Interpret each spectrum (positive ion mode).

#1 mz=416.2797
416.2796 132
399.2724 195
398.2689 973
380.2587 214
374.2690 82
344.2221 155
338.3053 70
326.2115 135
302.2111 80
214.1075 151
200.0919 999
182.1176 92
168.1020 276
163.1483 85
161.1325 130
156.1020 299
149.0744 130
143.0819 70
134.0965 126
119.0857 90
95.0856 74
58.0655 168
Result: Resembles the [M+H]+ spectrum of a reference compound (CCC(C)c1c(O)c(C(=O)C2C3C(C)CC(C)CC3C=CC2C2(C)OC2C)c(O)n1C, m/z 430.2952); the precursor differs by -CH2. So [M+H]+ of C25H37NO4. Most simply one CH2 fewer (demethylated form or lower homolog), position undetermined. The formula is firmer than the structure. Retention 7.9 min.

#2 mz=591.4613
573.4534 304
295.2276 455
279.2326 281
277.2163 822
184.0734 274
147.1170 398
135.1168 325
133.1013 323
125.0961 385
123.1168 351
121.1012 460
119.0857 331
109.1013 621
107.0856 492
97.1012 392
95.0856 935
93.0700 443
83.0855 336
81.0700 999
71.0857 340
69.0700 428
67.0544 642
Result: Peaks explained: 277.2163 C18H29O2+, 95.0856 C7H11+, 81.0700 C6H9+, 67.0544 C5H7+. Ion formula C36H63O6+; adduct and structure open. Retention 7.8 min.

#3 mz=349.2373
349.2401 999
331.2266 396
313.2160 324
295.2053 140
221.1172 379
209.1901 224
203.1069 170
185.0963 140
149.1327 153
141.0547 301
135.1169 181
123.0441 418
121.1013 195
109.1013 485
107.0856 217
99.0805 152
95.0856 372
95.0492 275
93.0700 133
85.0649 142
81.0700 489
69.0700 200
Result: Unassigned. Retention 7.7 min.

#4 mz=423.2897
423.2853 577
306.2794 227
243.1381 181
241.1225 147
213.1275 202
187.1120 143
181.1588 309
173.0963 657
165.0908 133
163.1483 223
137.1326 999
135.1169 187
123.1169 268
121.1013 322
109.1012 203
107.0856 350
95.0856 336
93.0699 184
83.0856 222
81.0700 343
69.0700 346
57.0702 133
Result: Unknown. Retention 7.7 min.

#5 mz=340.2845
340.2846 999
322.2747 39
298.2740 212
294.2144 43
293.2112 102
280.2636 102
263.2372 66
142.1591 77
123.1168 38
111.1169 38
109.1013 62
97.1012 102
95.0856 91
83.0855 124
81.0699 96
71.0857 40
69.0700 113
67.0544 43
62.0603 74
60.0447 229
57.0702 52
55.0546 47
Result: Ion C20H38NO3+, likely [M+H]+ of C20H37NO3; structure open. Likely class: Fatty Acyls. Retention 7.5 min.

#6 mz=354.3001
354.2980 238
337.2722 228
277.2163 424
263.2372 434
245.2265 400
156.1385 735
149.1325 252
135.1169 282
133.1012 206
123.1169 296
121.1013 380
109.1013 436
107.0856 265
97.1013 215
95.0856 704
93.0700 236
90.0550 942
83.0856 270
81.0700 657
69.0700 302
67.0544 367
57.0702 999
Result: Ion formula C21H40NO3+; adduct and structure open. Retention 7.7 min.

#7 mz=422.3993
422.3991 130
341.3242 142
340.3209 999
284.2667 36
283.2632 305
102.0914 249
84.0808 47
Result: Ion formula C27H52NO2+; adduct and structure open. Retention 7.8 min.

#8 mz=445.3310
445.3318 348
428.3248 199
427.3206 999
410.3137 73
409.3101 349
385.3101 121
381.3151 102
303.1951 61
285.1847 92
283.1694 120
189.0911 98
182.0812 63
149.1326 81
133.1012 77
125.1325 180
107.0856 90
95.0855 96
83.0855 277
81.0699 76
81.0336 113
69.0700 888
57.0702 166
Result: Assigned ions: 427.3206 C28H43O3+, 409.3101 C28H41O2+, 69.0700 C5H9+. Ion formula C28H45O4+; adduct and structure open. Retention 7.7 min.

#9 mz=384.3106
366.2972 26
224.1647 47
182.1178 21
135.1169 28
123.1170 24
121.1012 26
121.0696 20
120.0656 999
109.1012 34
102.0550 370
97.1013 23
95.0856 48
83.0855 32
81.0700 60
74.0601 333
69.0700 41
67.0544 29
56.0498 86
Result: Ion formula C22H42NO4+; adduct and structure open. Retention 7.5 min.

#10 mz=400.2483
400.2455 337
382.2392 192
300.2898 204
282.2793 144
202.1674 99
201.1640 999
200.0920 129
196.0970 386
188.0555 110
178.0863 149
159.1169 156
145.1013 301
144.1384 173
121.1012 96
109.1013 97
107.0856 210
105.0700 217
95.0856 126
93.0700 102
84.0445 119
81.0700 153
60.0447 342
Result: Main product ions: 201.1640 C15H21+, 196.0970 C10H14NO3+, 145.1013 C11H13+, 105.0700 C8H9+. Level 3: C24H33NO4 | [M+H]+ | Altersetin or isomer | CC(O)C1N=C(O)C(=C(O)C2(C)C(C=CC=CC)C=CC3CC(C)CCC32)C1=O The spectrum does not separate it from CC=CC=CC1C=CC2CC(C)CCC2C1(C)C(=O)c1c(O)[nH]c(C(C)O)c1O. Retention 7.6 min.

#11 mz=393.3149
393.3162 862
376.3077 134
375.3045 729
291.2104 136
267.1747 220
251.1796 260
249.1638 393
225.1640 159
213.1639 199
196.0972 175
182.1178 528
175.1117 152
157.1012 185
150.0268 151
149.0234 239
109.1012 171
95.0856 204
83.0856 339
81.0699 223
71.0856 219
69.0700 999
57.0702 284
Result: Fragment formulas: 375.3045 C28H39+, 249.1638 C19H21+, 69.0700 C5H9+. Ion formula C28H41O+; adduct and structure open. Retention 7.5 min.

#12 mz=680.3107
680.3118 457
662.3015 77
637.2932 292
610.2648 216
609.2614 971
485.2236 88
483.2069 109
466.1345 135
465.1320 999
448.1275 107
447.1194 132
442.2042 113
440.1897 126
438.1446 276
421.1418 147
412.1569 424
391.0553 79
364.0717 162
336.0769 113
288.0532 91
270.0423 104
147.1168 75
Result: No annotation. Retention 7.8 min.

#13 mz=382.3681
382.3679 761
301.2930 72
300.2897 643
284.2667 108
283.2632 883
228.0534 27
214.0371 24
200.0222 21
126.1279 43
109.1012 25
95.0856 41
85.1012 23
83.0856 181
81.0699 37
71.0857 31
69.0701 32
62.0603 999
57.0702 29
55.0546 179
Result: Lipid: NAE 22:1 (C24H47NO2, [M+H]+). Double-bond position and branching are not determined. Retention 7.6 min.

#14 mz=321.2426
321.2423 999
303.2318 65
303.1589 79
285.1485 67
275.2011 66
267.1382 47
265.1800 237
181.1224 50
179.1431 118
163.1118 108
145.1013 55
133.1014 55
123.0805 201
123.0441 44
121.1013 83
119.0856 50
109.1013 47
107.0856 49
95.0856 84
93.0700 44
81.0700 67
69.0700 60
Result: Ion formula C20H33O3+; adduct and structure open. Retention 7.8 min.

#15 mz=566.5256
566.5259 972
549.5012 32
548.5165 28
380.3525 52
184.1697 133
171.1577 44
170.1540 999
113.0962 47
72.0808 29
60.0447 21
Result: Fragments: 380.3525 C24H46NO2+, 184.1697 C11H22NO+, 170.1540 C10H20NO+, 113.0962 C7H13O+. Ion C34H68N3O3+, likely [M+H]+ of C34H67N3O3; structure open. Retention 7.8 min.

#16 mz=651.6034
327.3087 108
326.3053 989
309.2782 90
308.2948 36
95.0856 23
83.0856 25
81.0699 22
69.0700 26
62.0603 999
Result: Ion formula C40H79N2O4+; adduct and structure open. Retention 7.6 min.

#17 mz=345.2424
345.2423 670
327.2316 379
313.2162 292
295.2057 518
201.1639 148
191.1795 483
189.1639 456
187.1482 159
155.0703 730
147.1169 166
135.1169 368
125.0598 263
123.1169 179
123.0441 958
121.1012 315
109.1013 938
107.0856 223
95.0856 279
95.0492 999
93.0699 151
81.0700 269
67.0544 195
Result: Ion formula C22H33O3+; adduct and structure open. Likely class: Prenol lipids. Retention 7.8 min.

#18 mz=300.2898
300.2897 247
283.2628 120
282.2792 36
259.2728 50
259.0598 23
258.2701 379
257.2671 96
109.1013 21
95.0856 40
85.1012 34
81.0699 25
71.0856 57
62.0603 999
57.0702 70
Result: NAE 16:0, C18H37NO2, [M+H]+; N-acylethanolamine by its class-specific fragments. Retention 7.8 min.

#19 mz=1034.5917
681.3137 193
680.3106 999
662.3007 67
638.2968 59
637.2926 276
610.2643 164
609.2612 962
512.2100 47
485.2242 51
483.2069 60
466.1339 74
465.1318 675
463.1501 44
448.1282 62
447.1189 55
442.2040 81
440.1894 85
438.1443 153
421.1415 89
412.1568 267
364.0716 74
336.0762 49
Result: No confident match or formula. Retention 7.5 min.

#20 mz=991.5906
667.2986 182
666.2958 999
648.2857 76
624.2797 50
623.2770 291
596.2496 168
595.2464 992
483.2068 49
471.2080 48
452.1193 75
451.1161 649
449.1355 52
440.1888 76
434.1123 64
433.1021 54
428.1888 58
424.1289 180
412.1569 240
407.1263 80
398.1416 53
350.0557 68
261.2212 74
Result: Unknown. Retention 7.7 min.

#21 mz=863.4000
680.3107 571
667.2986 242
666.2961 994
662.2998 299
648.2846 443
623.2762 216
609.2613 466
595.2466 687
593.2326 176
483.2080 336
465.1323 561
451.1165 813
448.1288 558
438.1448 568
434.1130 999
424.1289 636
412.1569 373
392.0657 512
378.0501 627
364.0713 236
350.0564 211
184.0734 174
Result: No confident match or formula. Retention 7.8 min.

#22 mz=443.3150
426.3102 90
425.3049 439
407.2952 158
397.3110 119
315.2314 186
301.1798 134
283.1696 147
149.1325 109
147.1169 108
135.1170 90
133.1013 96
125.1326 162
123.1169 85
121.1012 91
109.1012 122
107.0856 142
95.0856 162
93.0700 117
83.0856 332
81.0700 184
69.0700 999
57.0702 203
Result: Peaks explained: 425.3049 C28H41O3+, 95.0856 C7H11+, 83.0856 C6H11+, 81.0700 C6H9+, 69.0700 C5H9+, 57.0702 C4H9+. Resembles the [M+H]+ spectrum of Ergosterol peroxide (CC(C)C(C)C=CC(C)C1CCC2C1(C)CCC1C23C=CC2(CC(O)CCC12C)OO3, m/z 429.3363); the precursor differs by +O -H2. Formula C28H42O4, [M+H]+. The formula is firmer than the structure. Retention 7.5 min.

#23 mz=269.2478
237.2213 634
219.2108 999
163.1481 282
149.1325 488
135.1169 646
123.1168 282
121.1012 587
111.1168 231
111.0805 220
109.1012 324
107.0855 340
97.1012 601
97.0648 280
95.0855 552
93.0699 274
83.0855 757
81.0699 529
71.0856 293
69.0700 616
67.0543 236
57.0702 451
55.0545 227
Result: Ion formula C17H33O2+; adduct and structure open. Retention 7.7 min.
Ranked candidates for C17H34O3 [M+H-H2O]+: 0.07 methyl 7-hydroxyhexadecanoate, CCCCCCCCCC(O)CCCCCC(=O)OC; 0.07 methyl 10-hydroxyhexadecanoate, CCCCCCC(O)CCCCCCCCC(=O)OC; 0.06 methyl 8-hydroxyhexadecanoate, CCCCCCCCC(O)CCCCCCC(=O)OC; 0.05 methyl 6-hydroxyhexadecanoate, CCCCCCCCCCC(O)CCCCC(=O)OC; 0.03 methyl 9-hydroxyhexadecanoate, CCCCCCCC(O)CCCCCCCC(=O)OC; 0.72 not listed

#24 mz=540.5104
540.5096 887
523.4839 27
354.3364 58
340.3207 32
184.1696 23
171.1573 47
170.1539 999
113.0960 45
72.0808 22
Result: Assigned ions: 354.3364 C22H44NO2+, 170.1539 C10H20NO+, 113.0960 C7H13O+. Tentative composition C32H66N3O3+. Retention 7.6 min.

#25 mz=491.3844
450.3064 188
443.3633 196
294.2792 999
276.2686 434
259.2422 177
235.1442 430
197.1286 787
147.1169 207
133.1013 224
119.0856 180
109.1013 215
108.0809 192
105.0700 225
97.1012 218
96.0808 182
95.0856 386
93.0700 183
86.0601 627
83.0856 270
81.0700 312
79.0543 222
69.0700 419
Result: Peaks explained: 294.2792 C19H36NO+, 276.2686 C19H34N+, 197.1286 C10H17N2O2+, 86.0601 C4H8NO+. Ion formula C29H51N2O4+; adduct and structure open. Retention 7.6 min.

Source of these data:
Organism or sample type: Alternaria
Mass spectrometer: Q Exactive
Preparation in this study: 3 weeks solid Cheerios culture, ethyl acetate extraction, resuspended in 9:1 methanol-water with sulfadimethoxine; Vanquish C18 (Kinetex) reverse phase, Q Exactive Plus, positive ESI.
Sample metadata: method: C18 reverse phase, positive ESI, Q Exactive; material: fungal culture extract; extract: ethyl acetate; time: 3 weeks
Data set: Chemical and Genetic Fungal Diversity
Keywords: LCMS, ALTERNARIA
